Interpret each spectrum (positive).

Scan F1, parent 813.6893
strong (>30%): 184.0742 [C5H15NO4P+]
medium (5-30%): 86.0974 [C5H12N+]
weak (<5%): 125.0006
ID: [M+H]+ of SM 42:2;O2, C47H93N2O6P. Estimated probability 0.98. RT 740 s. CE 25.

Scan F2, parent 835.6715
strong (>30%): 652.6035 [C42H79NNaO2+ (loss of C5H14NO4P)] 776.5964 835.6688 [C47H93N2NaO6P+ precursor]
medium (5-30%): 86.0974 [C5H12N+] 146.9824 [C2H5NaO4P+]
weak (<5%): 184.0739 630.6239
ID: [M+Na]+ of SM 42:2;O2, C47H93N2O6P. Estimated probability 0.96. RT 740 s. CE 25.

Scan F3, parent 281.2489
strong (>30%): 81.0709 [C6H9+] 82.9458 83.0863 [C6H11+ (loss of C12H22O2)] 95.0864 [C7H11+ (loss of C11H22O2)] 97.1023 [C7H13+ (loss of C11H20O2)] 107.0865 [C8H11+ (loss of C10H22O2)] 109.1020 [C8H13+ (loss of C10H20O2)] 111.1177 [C8H15+ (loss of C10H18O2)] 119.0865 [C9H11+ (loss of C9H22O2)] 121.1021 [C9H13+ (loss of C9H20O2)] 123.1178 [C9H15+ (loss of C9H18O2)] 133.1021 [C10H13+ (loss of C8H20O2)] 147.1179 [C11H15+ (loss of C7H18O2)] 150.0280 151.0303 161.1334 245.2278 [C18H29+ (loss of 2 H2O)] 263.1658 263.2023 263.2382 [C18H31O+ (loss of H2O)] 281.2471 [C18H33O2+ precursor]
medium (5-30%): 125.0967 [C8H13O+ (loss of C10H20O)] 135.1175 [C10H15+ (loss of C8H18O2)] 137.0967 [C9H13O+ (loss of C9H20O)] 137.1329 [C10H17+ (loss of C8H16O2)] 149.1337 [C11H17+ (loss of C7H16O2)] 151.1125 [C10H15O+ (loss of C8H18O)] 175.1486
ID: Ion formula C18H33O2+; adduct and structure open. Class: Fatty Acyls. Estimated probability 1.00. RT 740 s. CE 25.

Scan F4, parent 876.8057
strong (>30%): 577.5212 603.5372
medium (5-30%): 81.0708 [C6H9+] 95.0866 [C7H11+] 265.2528
weak (<5%): 83.0866 [C6H11+] 97.1021 109.1023 111.1183 121.1026 135.1178 239.2389 575.5042 576.5124 578.5238 579.5298
ID: Lipid: TG 52:2 (C55H102O6, [M+NH4]+). Sum composition; the individual chains are not resolved. RT 741 s. CE 25.

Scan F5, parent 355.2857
strong (>30%): 81.0708 [C6H9+] 95.0865 [C7H11+] 109.1018 [C8H13+] 355.2866 [C21H39O4+ precursor]
medium (5-30%): 83.0865 [C6H11+] 85.0735 97.1019 [C7H13+] 111.1179 [C8H15+] 123.1174 [C9H15+] 127.1134 [C8H15O+] 129.0546 133.1016 [C10H13+] 135.0773 137.1332 [C10H17+] 149.1332 [C11H17+] 151.1494 [C11H19+] 156.9488 168.0291 226.7832 243.9966 245.2286 [C18H29+ (loss of C3H10O4)] 263.2387 [C18H31O+ (loss of C3H8O3)] 285.0121 299.2586 308.9002
ID: Ion formula C21H39O4+; adduct and structure open. Estimated probability 0.99. RT 742 s. CE 25.

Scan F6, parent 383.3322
strong (>30%): 383.3322 [C27H43O+ precursor]
weak (<5%): 81.0706 [C6H9+] 90.9776 95.0866 [C7H11+] 109.1019 [C8H13+] 157.1021 [C12H13+] 164.9207 175.1129 [C12H15O+] 226.9157 247.2415 334.2766
ID: Ion formula C27H43O+; adduct and structure open. Class: Steroids and steroid derivatives. Estimated probability 0.99. RT 746 s. CE 25.
Ranked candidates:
  3,5-cholestadien-7-one, CC(C)CCCC(C)C1CCC2C3C(=O)C=C4C=CCCC4(C)C3CCC12C as [M+H]+ 0.20
  CC(C)CCCC(C)C1CCC2C3=CC=C4CC(=O)CCC4(C)C3CCC21C as [M+H]+ 0.12
  7-Oxocholesterol, CC(C)CCCC(C)C1CCC2C3C(=O)C=C4CC(O)CCC4(C)C3CCC12C as [M+H-H2O]+ 0.06
  CC(C)CCCC(C)C1CCC2C3C(C=O)=C4C=CCCC4(C)C3CCC12C as [M+H]+ 0.05
  CC(C)CCCC(C)C1CCC2C3CC(=O)C4=CC=CCC4(C)C3CCC12C as [M+H]+ 0.03
  something else 0.54

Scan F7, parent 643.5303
strong (>30%): 643.5303 [C39H72NaO5+ precursor]
weak (<5%): 160.8749 305.2464 339.2922 [C21H39O3+] 361.2741 [C21H38NaO3+] 626.4627
ID: Ion C39H72NaO5+, likely [M+Na]+ of C39H72O5; structure open. Class: Glycerolipids. Estimated probability 0.95. RT 748 s. CE 25.

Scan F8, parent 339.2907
strong (>30%): 339.2910 [C21H39O3+ precursor]
medium (5-30%): 81.0707 [C6H9+] 83.0865 [C6H11+] 95.0866 [C7H11+] 97.1021 [C7H13+] 109.1019 [C8H13+] 121.1020 [C9H13+] 135.1172 [C10H15+] 279.2343 [C18H31O2+ (loss of C3H8O)]
weak (<5%): 76.8873 85.0657 [C5H9O+] 85.1023 [C6H13+] 93.0705 [C7H9+] 107.0865 [C8H11+] 111.1177 [C8H15+] 113.0967 [C7H13O+] 123.1176 [C9H15+] 125.0969 [C8H13O+] 137.1337 [C10H17+] 139.1119 149.1332 [C11H17+ (loss of C10H22O3)] 153.1280 [C10H17O+ (loss of C11H22O2)] 163.1491 [C12H19+ (loss of C9H20O3)] 165.1648 [C12H21+ (loss of C9H18O3)] 168.0072 247.2433 [C18H31+ (loss of C3H8O3)] 249.7516 265.2542 [C18H33O+ (loss of C3H6O2)]
ID: Ion formula C21H39O3+; adduct and structure open. Class: Glycerolipids. May be an in-source fragment. Estimated probability 1.00. RT 748 s. CE 25.

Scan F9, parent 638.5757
strong (>30%): 339.2906 603.5376 [C39H71O4+ (loss of H2O + NH3)]
medium (5-30%): 95.0863 [C7H11+] 265.2539 [C18H33O+]
weak (<5%): 81.0707 [C6H9+] 83.0864 97.1020 [C7H13+] 109.1019 121.1018 135.1174 [C10H15+] 149.1329 339.3265
ID: Fragments are those of a diacylglycerol. Mass fits DG 18:1_18:1, C39H72O5, as [M+NH4]+. RT 748 s. CE 25.

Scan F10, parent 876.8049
strong (>30%): 577.5214 603.5385 [C39H71O4+]
medium (5-30%): 83.0865 [C6H11+] 95.0864 [C7H11+] 265.2539 [C18H33O+] 273.9713 626.5860
weak (<5%): 81.0708 [C6H9+] 85.1021 86.0975 97.1020 109.1024 121.1017 123.1174 135.1171 168.0269 184.0752 232.9678 291.9814 313.2743 372.7240 575.5015 576.5066 577.4170 579.5308 602.5264 605.5490 750.5646
ID: Level 3: TG 52:2 | C55H102O6 | [M+NH4]+. RT 749 s. CE 25.

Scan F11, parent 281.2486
strong (>30%): 81.0708 [C6H9+] 82.9460 83.0864 [C6H11+ (loss of C12H22O2)] 95.0865 [C7H11+ (loss of C11H22O2)] 97.1023 [C7H13+ (loss of C11H20O2)] 109.1021 [C8H13+ (loss of C10H20O2)] 111.1177 [C8H15+ (loss of C10H18O2)] 119.0866 [C9H11+ (loss of C9H22O2)] 121.1023 [C9H13+ (loss of C9H20O2)] 123.1178 [C9H15+ (loss of C9H18O2)] 133.1017 [C10H13+ (loss of C8H20O2)] 135.1178 [C10H15+ (loss of C8H18O2)] 147.1176 [C11H15+ (loss of C7H18O2)] 150.0279 161.1334 175.1492 245.2278 [C18H29+ (loss of 2 H2O)] 263.2021 263.2381
medium (5-30%): 93.0705 [C7H9+ (loss of C11H24O2)] 107.0861 [C8H11+ (loss of C10H22O2)] 137.0966 [C9H13O+ (loss of C9H20O)] 149.1334 [C11H17+ (loss of C7H16O2)] 151.1128 [C10H15O+ (loss of C8H18O)] 165.1286 [C11H17O+ (loss of C7H16O)] 189.1661 263.1685 281.2464
ID: Ion formula C18H33O2+; adduct and structure open. Estimated probability 1.00. RT 750 s. CE 25.

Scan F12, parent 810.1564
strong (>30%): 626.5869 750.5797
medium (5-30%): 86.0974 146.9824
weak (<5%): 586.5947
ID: Unknown. RT 750 s. CE 25.

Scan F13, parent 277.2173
strong (>30%): 277.2175 [C18H29O2+ precursor]
medium (5-30%): 81.0707 [C6H9+ (loss of C12H20O2)] 93.0709 [C7H9+ (loss of C11H20O2)] 95.0863 [C7H11+ (loss of C11H18O2)] 105.0708 [C8H9+ (loss of C10H20O2)] 107.0865 [C8H11+ (loss of C10H18O2)] 119.0865 [C9H11+ (loss of C9H18O2)] 121.1019 [C9H13+ (loss of C9H16O2)] 133.1022 [C10H13+ (loss of C8H16O2)] 135.1177 [C10H15+ (loss of C8H14O2)] 137.0971 [C9H13O+ (loss of C9H16O)] 147.1175 [C11H15+ (loss of C7H14O2)] 149.1337 [C11H17+ (loss of C7H12O2)] 161.0977 [C11H13O+ (loss of C7H16O)] 161.1340 [C12H17+ (loss of C6H12O2)] 165.0917 [C10H13O2+ (loss of C8H16)] 175.1125 [C12H15O+ (loss of C6H14O)] 175.1488 [C13H19+ (loss of C5H10O2)] 231.2120 [C17H27+ (loss of CH2O2)] 241.1963 [C18H25+ (loss of 2 H2O)] 249.2227 [C17H29O+ (loss of CO)] 259.2064
weak (<5%): 123.0804 151.1124 [C10H15O+ (loss of C8H14O)] 154.0308 179.1085 [C11H15O2+ (loss of C7H14)] 193.1238 [C12H17O2+ (loss of C6H12)] 217.1968 [C16H25+ (loss of C2H4O2)]
ID: Ion formula C18H29O2+; adduct and structure open. Estimated probability 1.00. RT 750 s. CE 25.

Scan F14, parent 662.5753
strong (>30%): 341.3066 [C21H41O3+]
medium (5-30%): 81.0711 93.0707 [C7H9+] 95.0862 [C7H11+] 109.1023 [C8H13+] 110.9143 131.0860 [C10H11+] 133.1024 [C10H13+] 203.1808 [C15H23+] 269.2285 [C20H29+] 287.2384 [C20H31O+] 361.2752 627.5343
weak (<5%): 80.0534 124.1280 163.8757
ID: Tentative: DG 18:0_20:4 (C41H72O5, [M+NH4]+). Compound class: diacylglycerol. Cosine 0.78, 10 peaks. RT 752 s. CE 25.

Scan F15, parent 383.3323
strong (>30%): 383.3323 [C27H43O+ precursor]
weak (<5%): 81.0708 [C6H9+] 90.9775 95.0863 [C7H11+] 97.1018 [C7H13+] 107.0503 [C7H7O+] 109.1021 [C8H13+] 149.1336 [C11H17+] 157.1023 [C12H13+] 163.1477 164.9203 178.9594 247.2431 365.3231 [C27H41+ (loss of H2O)]
ID: Ion formula C27H43O+; adduct and structure open. Class: Steroids and steroid derivatives. Estimated probability 0.99. RT 753 s. CE 25.
Ranked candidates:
  3,5-cholestadien-7-one, CC(C)CCCC(C)C1CCC2C3C(=O)C=C4C=CCCC4(C)C3CCC12C as [M+H]+ 0.21
  CC(C)CCCC(C)C1CCC2C3=CC=C4CC(=O)CCC4(C)C3CCC21C as [M+H]+ 0.12
  7-Oxocholesterol, CC(C)CCCC(C)C1CCC2C3C(=O)C=C4CC(O)CCC4(C)C3CCC12C as [M+H-H2O]+ 0.06
  CC(C)CCCC(C)C1CCC2C3C(C=O)=C4C=CCCC4(C)C3CCC12C as [M+H]+ 0.05
  CC(C)CCCC(C)C1CCC2C3CC(=O)C4=CC=CCC4(C)C3CCC12C as [M+H]+ 0.03
  something else 0.53

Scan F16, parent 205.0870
strong (>30%): 149.0240 [C8H5O3+ (loss of C4H8)]
weak (<5%): 84.9605
ID: Ion formula C12H13O3+; adduct and structure open. Estimated probability 0.99. RT 754 s. CE 25.
Ranked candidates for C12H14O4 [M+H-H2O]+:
  Diethyl phthalate, CCOC(=O)c1ccccc1C(=O)OCC 0.27
  something else 0.73

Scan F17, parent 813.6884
strong (>30%): 184.0741 [C5H15NO4P+]
weak (<5%): 86.0972 [C5H12N+] 125.0006
ID: [M+H]+ of SM 42:2;O2, C47H93N2O6P. Estimated probability 0.98. RT 754 s. CE 25.

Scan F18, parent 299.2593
strong (>30%): 81.0706 [C6H9+] 83.0865 [C6H11+] 95.0865 [C7H11+] 97.1019 [C7H13+] 109.1019 [C8H13+ (loss of C10H22O3)] 111.1175 [C8H15+ (loss of C10H20O3)] 121.1018 [C9H13+ (loss of C9H22O3)] 123.1174 [C9H15+ (loss of C9H20O3)] 133.1018 [C10H13+ (loss of C8H22O3)] 141.1281 [C9H17O+ (loss of C9H18O2)] 151.1122 [C10H15O+ (loss of C8H20O2)] 164.9212 179.1433 226.8047 245.2279 [C18H29+ (loss of 3 H2O)] 263.2382
medium (5-30%): 135.1178 [C10H15+ (loss of C8H20O3)] 137.1330 [C10H17+ (loss of C8H18O3)] 147.1171 [C11H15+ (loss of C7H20O3)] 149.1331 [C11H17+ (loss of C7H18O3)] 151.1487 [C11H19+ (loss of C7H16O3)] 155.1436 [C10H19O+ (loss of C8H16O2)] 161.1329 [C12H17+ (loss of C6H18O3)] 163.1488 [C12H19+ (loss of C6H16O3)] 175.1493 253.2522 257.1757 299.2588 [C18H35O3+ precursor]
ID: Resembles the [M+H]+ spectrum of FA 18:2 (m/z 281.2475); the precursor differs by +H2O. (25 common, 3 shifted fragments) That gives C18H35O3+. Treat the relationship as a lead only. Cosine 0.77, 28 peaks. RT 754 s. CE 25.

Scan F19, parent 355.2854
strong (>30%): 355.2861 [C21H39O4+ precursor]
medium (5-30%): 81.0711 [C6H9+] 82.9456 83.0865 [C6H11+] 91.0584 95.0865 [C7H11+] 97.1022 [C7H13+] 109.1020 [C8H13+] 110.9229 111.0819 [C7H11O+] 119.0859 [C9H11+] 121.1024 [C9H13+] 123.1179 [C9H15+] 133.1017 [C10H13+] 135.1177 [C10H15+] 141.1281 [C9H17O+] 149.1330 [C11H17+] 155.1446 [C10H19O+] 245.2261 253.2544 [C17H33O+ (loss of C4H6O3)] 263.2385 [C18H31O+ (loss of C3H8O3)] 285.0110 299.2598 [C18H35O3+ (loss of C3H4O)] 308.9011
ID: Ion formula C21H39O4+; adduct and structure open. Estimated probability 0.99. RT 754 s. CE 25.

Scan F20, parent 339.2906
strong (>30%): 339.2909 [C21H39O3+ precursor]
medium (5-30%): 81.0709 [C6H9+] 83.0864 [C6H11+] 93.0707 [C7H9+] 95.0864 [C7H11+] 97.1021 [C7H13+] 107.0866 [C8H11+] 109.1021 [C8H13+] 121.1018 [C9H13+] 123.1175 [C9H15+] 135.1174 [C10H15+] 149.1333 [C11H17+ (loss of C10H22O3)] 229.0048 247.2435 [C18H31+ (loss of C3H8O3)] 270.9252 279.2332 [C18H31O2+ (loss of C3H8O)]
weak (<5%): 79.0549 [C6H7+] 111.1177 [C8H15+] 125.0968 [C8H13O+] 139.1123 [C9H15O+] 148.8445 163.1483 213.1108 251.9468 265.2540 [C18H33O+ (loss of C3H6O2)] 303.2351
ID: Ion formula C21H39O3+; adduct and structure open. Class: Glycerolipids. May be an in-source fragment. Estimated probability 1.00. RT 756 s. CE 25.

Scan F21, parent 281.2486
strong (>30%): 81.0708 [C6H9+] 82.9459 83.0866 [C6H11+ (loss of C12H22O2)] 93.0707 [C7H9+ (loss of C11H24O2)] 95.0864 [C7H11+ (loss of C11H22O2)] 97.1019 [C7H13+ (loss of C11H20O2)] 109.1018 [C8H13+ (loss of C10H20O2)] 111.1176 [C8H15+ (loss of C10H18O2)] 121.1020 [C9H13+ (loss of C9H20O2)] 123.1175 [C9H15+ (loss of C9H18O2)] 133.1021 [C10H13+ (loss of C8H20O2)] 147.1178 [C11H15+ (loss of C7H18O2)] 151.0293 161.1331 175.1492 245.2271 263.1656 263.2018 263.2389 [C18H31O+ (loss of H2O)]
medium (5-30%): 107.0863 [C8H11+ (loss of C10H22O2)] 135.1173 [C10H15+ (loss of C8H18O2)] 149.0247 149.1332 [C11H17+ (loss of C7H16O2)] 150.0277 151.1125 [C10H15O+ (loss of C8H18O)] 164.9206 221.2275 [C16H29+ (loss of C2H4O2)] 281.2466 [C18H33O2+ precursor]
ID: Ion formula C18H33O2+; adduct and structure open. Class: Fatty Acyls. Estimated probability 1.00. RT 757 s. CE 25.

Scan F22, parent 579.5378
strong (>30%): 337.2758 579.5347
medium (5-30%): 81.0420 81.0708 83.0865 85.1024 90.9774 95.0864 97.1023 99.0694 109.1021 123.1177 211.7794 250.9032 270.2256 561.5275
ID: Unknown. RT 758 s. CE 25.

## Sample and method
Organism: Mus musculus
Acquired on: Thermo Q Exactive Plus Orbitrap
Study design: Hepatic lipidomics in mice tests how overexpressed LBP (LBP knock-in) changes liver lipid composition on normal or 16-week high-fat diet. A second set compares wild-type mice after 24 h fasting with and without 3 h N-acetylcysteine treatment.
Time: 16 weeks
Genotype: LBP overexpression knock-in (LBP KI/KI)
Method: positive mode, reversed phase C18
Treatment: normal diet
Material: liver
Data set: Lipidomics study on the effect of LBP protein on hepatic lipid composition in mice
